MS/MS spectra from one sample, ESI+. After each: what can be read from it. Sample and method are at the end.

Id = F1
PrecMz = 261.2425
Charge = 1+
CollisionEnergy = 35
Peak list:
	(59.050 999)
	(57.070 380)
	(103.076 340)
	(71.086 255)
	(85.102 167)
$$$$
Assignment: C15H33O3+; most likely C15H32O3 as [M+H]+. No structure assigned. Likely class: Organooxygen compounds. It comes off at 7.0 min.
Assigned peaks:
m/z 103.076 C5H11O2+
m/z 85.102 C6H13+
m/z 71.086 C5H11+
m/z 59.050 C3H7O+
m/z 57.070 C4H9+
Possible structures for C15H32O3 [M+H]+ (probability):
1-[2-(2-methoxyethoxy)ethoxy]decane, CCCCCCCCCCOCCOCCOC, p=0.45
none of these, p=0.55

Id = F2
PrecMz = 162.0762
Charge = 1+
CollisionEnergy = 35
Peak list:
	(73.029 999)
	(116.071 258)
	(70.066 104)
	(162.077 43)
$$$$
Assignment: The ion is C6H12NO4+. It comes off at 7.1 min.
Assigned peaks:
m/z 162.077 C6H12NO4+ precursor
m/z 116.071 C5H10NO2+
m/z 73.029 C3H5O2+
m/z 70.066 C4H8N+

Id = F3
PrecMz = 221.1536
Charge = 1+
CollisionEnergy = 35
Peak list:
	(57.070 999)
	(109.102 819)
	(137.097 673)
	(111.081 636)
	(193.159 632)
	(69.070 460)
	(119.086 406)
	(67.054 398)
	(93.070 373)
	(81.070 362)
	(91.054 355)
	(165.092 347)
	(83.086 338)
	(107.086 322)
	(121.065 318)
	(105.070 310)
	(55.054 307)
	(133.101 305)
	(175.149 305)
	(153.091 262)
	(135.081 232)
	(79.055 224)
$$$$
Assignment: The ion is C14H21O2+. It comes off at 7.1 min.
Assigned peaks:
m/z 193.159 C13H21O+
m/z 175.149 C13H19+
m/z 165.092 C10H13O2+
m/z 153.091 C9H13O2+
m/z 137.097 C9H13O+
m/z 135.081 C9H11O+
m/z 133.101 C10H13+
m/z 121.065 C8H9O+
m/z 119.086 C9H11+
m/z 111.081 C7H11O+
m/z 109.102 C8H13+
m/z 107.086 C8H11+
m/z 105.070 C8H9+
m/z 93.070 C7H9+
m/z 91.054 C7H7+
m/z 83.086 C6H11+
m/z 81.070 C6H9+
m/z 79.055 C6H7+
m/z 69.070 C5H9+
m/z 67.054 C5H7+
m/z 57.070 C4H9+
m/z 55.054 C4H7+

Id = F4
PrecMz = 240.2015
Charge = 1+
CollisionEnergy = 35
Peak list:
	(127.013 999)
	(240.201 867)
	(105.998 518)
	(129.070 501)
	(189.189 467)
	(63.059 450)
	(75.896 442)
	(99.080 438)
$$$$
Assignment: Not annotated. It comes off at 7.1 min.

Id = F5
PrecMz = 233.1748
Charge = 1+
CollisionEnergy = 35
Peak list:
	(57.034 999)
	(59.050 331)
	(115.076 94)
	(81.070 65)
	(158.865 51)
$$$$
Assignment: C12H25O4+; most likely C12H24O4 as [M+H]+. No structure assigned. It comes off at 7.1 min.
Assigned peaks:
m/z 115.076 C6H11O2+
m/z 81.070 C6H9+
m/z 59.050 C3H7O+
m/z 57.034 C3H5O+

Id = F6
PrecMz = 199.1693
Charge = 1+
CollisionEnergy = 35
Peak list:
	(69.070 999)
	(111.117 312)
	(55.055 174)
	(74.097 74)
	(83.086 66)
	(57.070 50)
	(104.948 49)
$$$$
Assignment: The ion is C12H23O2+. It comes off at 7.1 min.
Assigned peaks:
m/z 111.117 C8H15+
m/z 83.086 C6H11+
m/z 69.070 C5H9+
m/z 57.070 C4H9+
m/z 55.055 C4H7+

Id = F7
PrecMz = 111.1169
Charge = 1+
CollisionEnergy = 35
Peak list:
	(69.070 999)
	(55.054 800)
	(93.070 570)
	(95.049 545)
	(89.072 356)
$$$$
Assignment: The ion is C8H15+. It comes off at 7.1 min.
Assigned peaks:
m/z 69.070 C5H9+
m/z 55.054 C4H7+

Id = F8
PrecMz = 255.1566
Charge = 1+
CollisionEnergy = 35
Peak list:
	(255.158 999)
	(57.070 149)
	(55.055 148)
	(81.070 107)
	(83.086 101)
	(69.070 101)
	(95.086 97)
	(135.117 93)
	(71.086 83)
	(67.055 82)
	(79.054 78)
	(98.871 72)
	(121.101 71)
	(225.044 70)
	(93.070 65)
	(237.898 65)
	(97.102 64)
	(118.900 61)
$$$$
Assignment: The ion is C12H24NaO4+. This ion alone may not settle the call. It comes off at 7.1 min.
Assigned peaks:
m/z 255.158 C12H24NaO4+ precursor
m/z 135.117 C10H15+
m/z 121.101 C9H13+
m/z 97.102 C7H13+
m/z 95.086 C7H11+
m/z 93.070 C7H9+
m/z 83.086 C6H11+
m/z 81.070 C6H9+
m/z 79.054 C6H7+
m/z 71.086 C5H11+
m/z 69.070 C5H9+
m/z 67.055 C5H7+
m/z 57.070 C4H9+
m/z 55.055 C4H7+

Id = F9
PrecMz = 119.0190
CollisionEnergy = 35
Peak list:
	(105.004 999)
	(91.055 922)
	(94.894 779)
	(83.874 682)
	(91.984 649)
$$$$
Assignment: Unassigned. It comes off at 7.1 min.

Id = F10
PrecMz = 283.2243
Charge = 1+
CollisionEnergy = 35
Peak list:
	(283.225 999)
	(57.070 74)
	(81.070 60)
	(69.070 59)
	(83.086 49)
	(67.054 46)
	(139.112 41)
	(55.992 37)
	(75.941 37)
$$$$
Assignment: C15H32NaO3+; most likely C15H32O3 as [M+Na]+. No structure assigned. Likely class: Organooxygen compounds. This ion alone may not settle the call. It comes off at 7.1 min.
Assigned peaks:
m/z 283.225 C15H32NaO3+ precursor
m/z 139.112 C9H15O+
m/z 83.086 C6H11+
m/z 81.070 C6H9+
m/z 69.070 C5H9+
m/z 67.054 C5H7+
m/z 57.070 C4H9+

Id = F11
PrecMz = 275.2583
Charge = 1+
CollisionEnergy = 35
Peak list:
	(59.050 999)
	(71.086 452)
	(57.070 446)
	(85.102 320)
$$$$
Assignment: C16H35O3+; most likely C16H34O3 as [M+H]+. No structure assigned. It comes off at 7.1 min.
Assigned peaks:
m/z 85.102 C6H13+
m/z 71.086 C5H11+
m/z 59.050 C3H7O+
m/z 57.070 C4H9+
Possible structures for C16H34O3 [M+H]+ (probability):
1-(1-decoxypropan-2-yloxy)propan-2-ol, CCCCCCCCCCOCC(C)OCC(C)O, p=0.11
CC(C)CCCC(C)CCOCC(C)OCC(C)O (in silico), p=0.08
none of these, p=0.81

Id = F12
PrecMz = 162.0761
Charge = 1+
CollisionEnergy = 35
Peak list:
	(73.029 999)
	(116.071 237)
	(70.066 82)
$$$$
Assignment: The ion is C6H12NO4+. It comes off at 7.1 min.
Assigned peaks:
m/z 116.071 C5H10NO2+
m/z 73.029 C3H5O2+
m/z 70.066 C4H8N+

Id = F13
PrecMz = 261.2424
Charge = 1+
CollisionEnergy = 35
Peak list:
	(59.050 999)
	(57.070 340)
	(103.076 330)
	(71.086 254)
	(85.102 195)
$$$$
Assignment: C15H33O3+; most likely C15H32O3 as [M+H]+. No structure assigned. Likely class: Organooxygen compounds. It comes off at 7.1 min.
Assigned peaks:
m/z 103.076 C5H11O2+
m/z 85.102 C6H13+
m/z 71.086 C5H11+
m/z 59.050 C3H7O+
m/z 57.070 C4H9+
Possible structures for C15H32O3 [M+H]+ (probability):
1-[2-(2-methoxyethoxy)ethoxy]decane, CCCCCCCCCCOCCOCCOC, p=0.45
none of these, p=0.55

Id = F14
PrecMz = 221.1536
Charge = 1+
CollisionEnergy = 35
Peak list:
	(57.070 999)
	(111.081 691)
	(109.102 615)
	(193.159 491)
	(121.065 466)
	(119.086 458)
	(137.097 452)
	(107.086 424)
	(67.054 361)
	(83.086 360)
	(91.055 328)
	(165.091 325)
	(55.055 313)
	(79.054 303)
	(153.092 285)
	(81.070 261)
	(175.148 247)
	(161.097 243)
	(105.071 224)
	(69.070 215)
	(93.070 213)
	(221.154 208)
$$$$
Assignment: The ion is C14H21O2+. It comes off at 7.1 min.
Assigned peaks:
m/z 221.154 C14H21O2+ precursor
m/z 193.159 C13H21O+
m/z 175.148 C13H19+
m/z 165.091 C10H13O2+
m/z 161.097 C11H13O+
m/z 153.092 C9H13O2+
m/z 137.097 C9H13O+
m/z 121.065 C8H9O+
m/z 119.086 C9H11+
m/z 111.081 C7H11O+
m/z 109.102 C8H13+
m/z 107.086 C8H11+
m/z 105.071 C8H9+
m/z 93.070 C7H9+
m/z 91.055 C7H7+
m/z 83.086 C6H11+
m/z 81.070 C6H9+
m/z 79.054 C6H7+
m/z 69.070 C5H9+
m/z 67.054 C5H7+
m/z 57.070 C4H9+
m/z 55.055 C4H7+

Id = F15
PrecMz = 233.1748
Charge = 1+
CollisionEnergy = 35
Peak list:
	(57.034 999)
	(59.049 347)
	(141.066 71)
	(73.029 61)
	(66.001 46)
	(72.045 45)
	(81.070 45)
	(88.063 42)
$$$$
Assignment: The ion is C12H25O4+. It comes off at 7.1 min.
Assigned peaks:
m/z 81.070 C6H9+
m/z 73.029 C3H5O2+
m/z 59.049 C3H7O+
m/z 57.034 C3H5O+
Possible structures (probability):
C=CCOCC(C)OCC(C)OCC(C)O as [M+H]+, p=0.05
Tetrapropylene glycol, CC(O)COC(C)COC(C)COC(C)CO as [M+H-H2O]+, p=0.05
none of these, p=0.90

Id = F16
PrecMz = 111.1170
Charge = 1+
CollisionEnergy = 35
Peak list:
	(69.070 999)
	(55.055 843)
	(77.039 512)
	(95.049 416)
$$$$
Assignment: The ion is C8H15+. It comes off at 7.2 min.
Assigned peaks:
m/z 69.070 C5H9+
m/z 55.055 C4H7+

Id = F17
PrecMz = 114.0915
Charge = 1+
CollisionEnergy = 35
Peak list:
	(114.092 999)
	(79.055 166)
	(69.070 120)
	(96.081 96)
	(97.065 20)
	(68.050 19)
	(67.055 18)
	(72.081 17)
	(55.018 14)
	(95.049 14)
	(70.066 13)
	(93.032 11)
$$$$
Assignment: The ion is C6H12NO+. It comes off at 7.2 min.
Assigned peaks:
m/z 114.092 C6H12NO+ precursor
m/z 97.065 C6H9O+
m/z 96.081 C6H10N+
m/z 79.055 C6H7+
m/z 72.081 C4H10N+
m/z 70.066 C4H8N+
m/z 69.070 C5H9+
m/z 68.050 C4H6N+
m/z 67.055 C5H7+
m/z 55.018 C3H3O+

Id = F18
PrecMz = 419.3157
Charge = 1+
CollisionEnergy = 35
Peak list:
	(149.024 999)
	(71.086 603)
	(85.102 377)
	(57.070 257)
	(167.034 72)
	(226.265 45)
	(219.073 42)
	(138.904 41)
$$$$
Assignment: C26H43O4+ fits the precursor and fragments; [M+H]+ of C26H42O4. Structure not assigned. It comes off at 7.2 min.
Assigned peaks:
m/z 167.034 C8H7O4+
m/z 149.024 C8H5O3+
m/z 85.102 C6H13+
m/z 71.086 C5H11+
m/z 57.070 C4H9+

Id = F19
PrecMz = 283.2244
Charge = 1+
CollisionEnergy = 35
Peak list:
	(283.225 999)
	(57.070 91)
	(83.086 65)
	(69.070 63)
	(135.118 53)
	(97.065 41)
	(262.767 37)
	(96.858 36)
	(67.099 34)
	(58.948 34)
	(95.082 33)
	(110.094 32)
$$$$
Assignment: C15H32NaO3+; most likely C15H32O3 as [M+Na]+. No structure assigned. Likely class: Organooxygen compounds. This ion alone may not settle the call. It comes off at 7.2 min.
Assigned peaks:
m/z 283.225 C15H32NaO3+ precursor
m/z 135.118 C10H15+
m/z 97.065 C6H9O+
m/z 83.086 C6H11+
m/z 69.070 C5H9+
m/z 57.070 C4H9+

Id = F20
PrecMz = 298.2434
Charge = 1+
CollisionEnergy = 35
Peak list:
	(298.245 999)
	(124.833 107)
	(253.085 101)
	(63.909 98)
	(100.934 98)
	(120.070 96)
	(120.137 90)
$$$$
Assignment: No annotation. It comes off at 7.2 min.

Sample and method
Sample origin: Vibrio cholerae
MS platform: Thermo Fusion Orbitrap
Sample: method: rp pos; strain: N16961 background; material: bacterial cells; factor: mutanat; sample source: Bacterial origin
Project: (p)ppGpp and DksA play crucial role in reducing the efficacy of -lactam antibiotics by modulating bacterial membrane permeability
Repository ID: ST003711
